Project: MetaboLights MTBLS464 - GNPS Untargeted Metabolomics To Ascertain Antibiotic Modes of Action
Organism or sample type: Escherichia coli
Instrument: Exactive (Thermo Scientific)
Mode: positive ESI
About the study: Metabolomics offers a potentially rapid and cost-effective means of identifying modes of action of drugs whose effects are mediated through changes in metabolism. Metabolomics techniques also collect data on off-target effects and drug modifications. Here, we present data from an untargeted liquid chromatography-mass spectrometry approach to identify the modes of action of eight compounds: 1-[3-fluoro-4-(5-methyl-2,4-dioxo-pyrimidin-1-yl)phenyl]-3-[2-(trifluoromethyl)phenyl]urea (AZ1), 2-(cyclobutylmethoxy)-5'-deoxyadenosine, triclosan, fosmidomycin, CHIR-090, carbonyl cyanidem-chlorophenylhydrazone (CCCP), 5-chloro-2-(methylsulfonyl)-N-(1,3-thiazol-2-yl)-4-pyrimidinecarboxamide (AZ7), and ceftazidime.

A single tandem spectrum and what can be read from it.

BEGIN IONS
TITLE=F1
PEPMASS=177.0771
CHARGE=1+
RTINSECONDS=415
55.029 48 C2H3N2+
56.050 10 C3H6N+
58.065 5
66.034 4 C4H4N+
67.029 13 C3H3N2+
67.042 3
69.045 46 C3H5N2+
73.011 11
84.044 39 C4H6NO+
84.081 3
87.026 5
94.040 4 C4H4N3+
96.056 100 C4H6N3+
97.063 41
103.039 3
105.045 11 C6H5N2+
108.056 2
110.071 7 C5H8N3+
124.087 2
132.056 11 C7H6N3+
135.066 6 C6H7N4+
137.082 13
146.059 5
149.046 21 C6H5N4O+
150.066 3
159.067 23 C8H7N4+
161.082 24
164.069 14 C7H8N4O+•
END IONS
C8H9N4O+; most likely C8H8N4O as [M+H]+. No structure assigned.
